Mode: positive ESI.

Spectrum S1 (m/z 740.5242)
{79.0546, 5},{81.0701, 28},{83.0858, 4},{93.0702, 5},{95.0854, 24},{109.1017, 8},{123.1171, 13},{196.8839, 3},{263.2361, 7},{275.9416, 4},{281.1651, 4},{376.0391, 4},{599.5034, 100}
Level 3: PE 36:4 | C41H74NO8P | [M+H]+. Sum composition; the individual chains are not resolved. Retention time: 4.5 min.
Assigned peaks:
  599.5034: C39H67O4+
  263.2361: C18H31O+
  123.1171: C9H15+
  109.1017: C8H13+
  95.0854: C7H11+
  93.0702: C7H9+
  81.0701: C6H9+
  79.0546: C6H7+

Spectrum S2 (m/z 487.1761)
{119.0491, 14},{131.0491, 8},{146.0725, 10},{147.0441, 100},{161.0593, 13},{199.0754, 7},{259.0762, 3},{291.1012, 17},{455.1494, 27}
Ion formula C29H27O7+; adduct and structure open. (p = 0.94). Retention time: 4.7 min.
Assigned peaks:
  455.1494: C28H23O6+
  291.1012: C19H15O3+
  199.0754: C13H11O2+
  161.0593: C10H9O2+
  147.0441: C9H7O2+
  131.0491: C9H7O+
  119.0491: C8H7O+

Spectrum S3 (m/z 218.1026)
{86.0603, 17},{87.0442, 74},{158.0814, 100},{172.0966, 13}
C9H16NO5+; most likely C9H15NO5 as [M+H]+. No structure assigned. Likely class: Carboxylic acids and derivatives. (p = 0.96). Retention time: 4.7 min.
Assigned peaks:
  172.0966: C8H14NO3+
  158.0814: C7H12NO3+
  87.0442: C4H7O2+
  86.0603: C4H8NO+

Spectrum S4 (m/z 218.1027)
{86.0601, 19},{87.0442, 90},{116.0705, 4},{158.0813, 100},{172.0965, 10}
C9H16NO5+; most likely C9H15NO5 as [M+H]+. No structure assigned. Likely class: Carboxylic acids and derivatives. (p = 0.99). Retention time: 4.5 min.
Chance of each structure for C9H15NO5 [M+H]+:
  7% CC(=O)OCCN1CC(O)CC1C(=O)O (in silico)
  4% 2-[2-acetyloxyethyl(formyl)amino]ethyl acetate, CC(=O)OCCN(C=O)CCOC(C)=O
  89% other
Assigned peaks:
  172.0965: C8H14NO3+
  158.0813: C7H12NO3+
  87.0442: C4H7O2+
  86.0601: C4H8NO+

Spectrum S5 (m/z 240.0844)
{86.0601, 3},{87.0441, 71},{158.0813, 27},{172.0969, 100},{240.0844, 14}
C9H15NNaO5+; most likely C9H15NO5 as [M+Na]+. No structure assigned. Likely class: Carboxylic acids and derivatives. Another ion of the same compound would help confirm this. (p = 0.92). Retention time: 4.8 min.
Assigned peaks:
  240.0844: C9H15NNaO5+ precursor
  172.0969: C8H14NO3+
  158.0813: C7H12NO3+
  87.0441: C4H7O2+

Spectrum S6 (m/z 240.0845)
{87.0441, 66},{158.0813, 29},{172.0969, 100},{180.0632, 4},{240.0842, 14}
C9H15NNaO5+; most likely C9H15NO5 as [M+Na]+. No structure assigned. Likely class: Carboxylic acids and derivatives. Another ion of the same compound would help confirm this. (p = 0.92). Retention time: 4.7 min.
Assigned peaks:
  240.0842: C9H15NNaO5+ precursor
  172.0969: C8H14NO3+
  158.0813: C7H12NO3+
  87.0441: C4H7O2+

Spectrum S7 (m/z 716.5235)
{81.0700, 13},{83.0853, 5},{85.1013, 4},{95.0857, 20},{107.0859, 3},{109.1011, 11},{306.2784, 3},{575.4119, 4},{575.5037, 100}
[M+H]+ of PE 34:2, C39H74NO8P (rule-based lipid annotation). Sum composition; the individual chains are not resolved. Retention time: 4.7 min.
Assigned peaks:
  575.5037: C37H67O4+
  109.1011: C8H13+
  95.0857: C7H11+
  85.1013: C6H13+
  83.0853: C6H11+
  81.0700: C6H9+

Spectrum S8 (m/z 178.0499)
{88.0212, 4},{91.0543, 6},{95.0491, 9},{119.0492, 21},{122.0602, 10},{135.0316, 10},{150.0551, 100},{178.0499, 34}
Ion formula C9H8NO3+; adduct and structure open. (p = 1.00). Retention time: 4.4 min.
Assigned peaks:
  178.0499: C9H8NO3+ precursor
  150.0551: C8H8NO2+
  122.0602: C7H8NO+
  119.0492: C8H7O+
  95.0491: C6H7O+
  91.0543: C7H7+

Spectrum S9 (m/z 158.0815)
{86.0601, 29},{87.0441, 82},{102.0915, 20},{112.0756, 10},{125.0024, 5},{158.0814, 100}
Ion formula C7H12NO3+; adduct and structure open. (p = 0.98). Retention time: 4.7 min.
Assigned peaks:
  158.0814: C7H12NO3+ precursor
  112.0756: C6H10NO+
  102.0915: C5H12NO+
  87.0441: C4H7O2+
  86.0601: C4H8NO+

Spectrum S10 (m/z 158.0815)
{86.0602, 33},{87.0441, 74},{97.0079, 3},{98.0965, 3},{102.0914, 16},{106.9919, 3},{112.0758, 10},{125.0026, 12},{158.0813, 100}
Ion formula probably C7H12NO3+. (p = 0.76). Retention time: 4.5 min.
Assigned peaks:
  158.0813: C7H12NO3+ precursor
  112.0758: C6H10NO+
  102.0914: C5H12NO+
  87.0441: C4H7O2+
  86.0602: C4H8NO+

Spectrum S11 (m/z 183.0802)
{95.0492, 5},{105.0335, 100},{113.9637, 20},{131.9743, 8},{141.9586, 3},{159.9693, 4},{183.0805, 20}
Best structure, with high confidence: Benzophenone, O=C(c1ccccc1)c1ccccc1 (C13H10O, [M+H]+). Likely class: Benzene and substituted derivatives. (p = 0.94). Retention time: 4.8 min.
Chance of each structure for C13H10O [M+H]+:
  94% Benzophenone, O=C(c1ccccc1)c1ccccc1
  6% other
Assigned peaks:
  183.0805: C13H11O+ precursor
  105.0335: C7H5O+ benzoyl
  95.0492: C6H7O+

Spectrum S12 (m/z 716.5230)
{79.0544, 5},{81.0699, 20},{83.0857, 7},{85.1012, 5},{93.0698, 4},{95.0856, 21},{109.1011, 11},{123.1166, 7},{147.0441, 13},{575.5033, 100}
Fragments are those of a phosphatidylethanolamine. Mass fits PE 34:2, C39H74NO8P, as [M+H]+. Retention time: 4.9 min.
Assigned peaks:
  575.5033: C37H67O4+
  147.0441: C9H7O2+
  123.1166: C9H15+
  109.1011: C8H13+
  95.0856: C7H11+
  93.0698: C7H9+
  85.1012: C6H13+
  83.0857: C6H11+
  81.0699: C6H9+
  79.0544: C6H7+

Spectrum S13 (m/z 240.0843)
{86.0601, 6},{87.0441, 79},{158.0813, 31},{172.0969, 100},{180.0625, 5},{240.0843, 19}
C9H15NNaO5+; most likely C9H15NO5 as [M+Na]+. No structure assigned. Likely class: Carboxylic acids and derivatives. Another ion of the same compound would help confirm this. (p = 0.92). Retention time: 4.9 min.
Assigned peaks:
  240.0843: C9H15NNaO5+ precursor
  180.0625: C7H11NNaO3+
  172.0969: C8H14NO3+
  158.0813: C7H12NO3+
  87.0441: C4H7O2+
  86.0601: C4H8NO+

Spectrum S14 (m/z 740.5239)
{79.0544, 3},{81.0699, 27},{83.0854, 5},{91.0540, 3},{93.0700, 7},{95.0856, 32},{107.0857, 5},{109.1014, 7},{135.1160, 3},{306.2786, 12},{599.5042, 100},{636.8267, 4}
Level 3: PE 36:4 | C41H74NO8P | [M+H]+. Retention time: 4.6 min.
Assigned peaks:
  599.5042: C39H67O4+
  306.2786: C20H36NO+
  109.1014: C8H13+
  107.0857: C8H11+
  95.0856: C7H11+
  93.0700: C7H9+
  83.0854: C6H11+
  81.0699: C6H9+

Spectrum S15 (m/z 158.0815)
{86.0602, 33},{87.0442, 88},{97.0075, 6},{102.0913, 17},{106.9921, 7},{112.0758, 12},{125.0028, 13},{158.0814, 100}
Ion formula probably C7H12NO3+. (p = 0.76). Retention time: 4.6 min.
Assigned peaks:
  158.0814: C7H12NO3+ precursor
  112.0758: C6H10NO+
  102.0913: C5H12NO+
  87.0442: C4H7O2+
  86.0602: C4H8NO+

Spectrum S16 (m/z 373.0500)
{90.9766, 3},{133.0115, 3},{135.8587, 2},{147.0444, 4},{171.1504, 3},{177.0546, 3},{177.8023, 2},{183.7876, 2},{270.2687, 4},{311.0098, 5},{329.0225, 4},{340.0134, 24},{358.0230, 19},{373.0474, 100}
No annotation. Retention time: 4.8 min.

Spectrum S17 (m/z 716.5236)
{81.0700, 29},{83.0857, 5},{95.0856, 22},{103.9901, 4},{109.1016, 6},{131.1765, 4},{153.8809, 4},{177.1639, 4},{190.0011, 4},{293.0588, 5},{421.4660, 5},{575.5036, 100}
Level 3: PE 34:2 | C39H74NO8P | [M+H]+. Only the total of carbons and double bonds is known. Retention time: 4.5 min.
Assigned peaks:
  575.5036: C37H67O4+
  109.1016: C8H13+
  95.0856: C7H11+
  83.0857: C6H11+
  81.0700: C6H9+

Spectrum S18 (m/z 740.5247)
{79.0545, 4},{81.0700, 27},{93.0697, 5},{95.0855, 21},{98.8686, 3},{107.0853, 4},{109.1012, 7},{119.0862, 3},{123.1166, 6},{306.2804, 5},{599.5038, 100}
PE 36:4, C41H74NO8P, [M+H]+; phosphatidylethanolamine by its class-specific fragments. Sum composition; the individual chains are not resolved. Retention time: 4.5 min.
Assigned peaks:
  599.5038: C39H67O4+
  123.1166: C9H15+
  109.1012: C8H13+
  107.0853: C8H11+
  95.0855: C7H11+
  93.0697: C7H9+
  81.0700: C6H9+

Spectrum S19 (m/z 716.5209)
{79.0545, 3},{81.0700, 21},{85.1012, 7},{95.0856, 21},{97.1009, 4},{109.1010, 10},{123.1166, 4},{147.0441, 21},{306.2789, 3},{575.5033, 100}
Level 3: PE 34:2 | C39H74NO8P | [M+H]+. Retention time: 4.8 min.
Assigned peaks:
  575.5033: C37H67O4+
  147.0441: C9H7O2+
  109.1010: C8H13+
  95.0856: C7H11+
  85.1012: C6H13+
  81.0700: C6H9+

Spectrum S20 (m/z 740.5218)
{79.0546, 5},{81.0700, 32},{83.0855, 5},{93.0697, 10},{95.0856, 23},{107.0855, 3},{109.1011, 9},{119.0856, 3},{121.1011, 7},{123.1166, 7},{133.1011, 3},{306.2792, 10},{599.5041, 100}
Fragments are those of a phosphatidylethanolamine. Mass fits PE 36:4, C41H74NO8P, as [M+H]+. Retention time: 4.8 min.
Assigned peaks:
  599.5041: C39H67O4+
  306.2792: C20H36NO+
  123.1166: C9H15+
  121.1011: C9H13+
  109.1011: C8H13+
  95.0856: C7H11+
  93.0697: C7H9+
  83.0855: C6H11+
  81.0700: C6H9+
  79.0546: C6H7+

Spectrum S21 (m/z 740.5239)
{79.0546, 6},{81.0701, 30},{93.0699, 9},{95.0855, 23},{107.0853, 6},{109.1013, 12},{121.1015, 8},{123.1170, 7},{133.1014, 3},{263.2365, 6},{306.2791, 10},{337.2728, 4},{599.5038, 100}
phosphatidylethanolamine; PE 36:4; C41H74NO8P; [M+H]+. Only the total of carbons and double bonds is known. Retention time: 4.8 min.
Assigned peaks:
  599.5038: C39H67O4+
  306.2791: C20H36NO+
  263.2365: C18H31O+
  123.1170: C9H15+
  121.1015: C9H13+
  109.1013: C8H13+
  107.0853: C8H11+
  95.0855: C7H11+
  93.0699: C7H9+
  81.0701: C6H9+
  79.0546: C6H7+

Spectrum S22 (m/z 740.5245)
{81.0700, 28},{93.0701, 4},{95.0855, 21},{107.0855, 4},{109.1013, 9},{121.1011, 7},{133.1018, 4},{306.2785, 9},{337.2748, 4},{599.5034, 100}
phosphatidylethanolamine; PE 36:4; C41H74NO8P; [M+H]+. Only the total of carbons and double bonds is known. Retention time: 4.7 min.
Assigned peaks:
  599.5034: C39H67O4+
  306.2785: C20H36NO+
  121.1011: C9H13+
  109.1013: C8H13+
  107.0855: C8H11+
  95.0855: C7H11+
  93.0701: C7H9+
  81.0700: C6H9+

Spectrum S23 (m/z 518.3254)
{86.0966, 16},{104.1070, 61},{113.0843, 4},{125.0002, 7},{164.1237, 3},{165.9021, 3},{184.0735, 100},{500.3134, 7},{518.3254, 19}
Lipid: LPC 18:3 (C26H48NO7P, [M+H]+). Retention time: 4.9 min.
Assigned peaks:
  518.3254: C26H49NO7P+ precursor
  500.3134: C26H47NO6P+
  184.0735: C5H15NO4P+
  125.0002: C2H6O4P+
  104.1070: C5H14NO+
  86.0966: C5H12N+

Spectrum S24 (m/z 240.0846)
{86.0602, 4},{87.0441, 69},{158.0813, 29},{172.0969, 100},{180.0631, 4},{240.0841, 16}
C9H15NNaO5+; most likely C9H15NO5 as [M+Na]+. No structure assigned. Likely class: Carboxylic acids and derivatives. Another ion of the same compound would help confirm this. (p = 0.92). Retention time: 4.6 min.
Assigned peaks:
  240.0841: C9H15NNaO5+ precursor
  172.0969: C8H14NO3+
  158.0813: C7H12NO3+
  87.0441: C4H7O2+

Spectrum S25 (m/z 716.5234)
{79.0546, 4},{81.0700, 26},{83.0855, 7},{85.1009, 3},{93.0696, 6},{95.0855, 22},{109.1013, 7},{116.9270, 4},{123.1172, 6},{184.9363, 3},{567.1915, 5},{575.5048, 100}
Level 3: PE 34:2 | C39H74NO8P | [M+H]+. Retention time: 4.6 min.
Assigned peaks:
  575.5048: C37H67O4+
  123.1172: C9H15+
  109.1013: C8H13+
  95.0855: C7H11+
  93.0696: C7H9+
  83.0855: C6H11+
  81.0700: C6H9+

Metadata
Sample origin: Zea mays, Bacillus subtilis
Acquired on: Q-Exactive
Preparation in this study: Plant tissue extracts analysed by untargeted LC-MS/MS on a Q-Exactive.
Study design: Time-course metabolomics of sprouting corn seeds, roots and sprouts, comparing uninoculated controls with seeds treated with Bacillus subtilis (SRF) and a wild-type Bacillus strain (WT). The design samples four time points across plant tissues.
Run details: time: time point T4; material: root
Data set: Corn Time Laps II
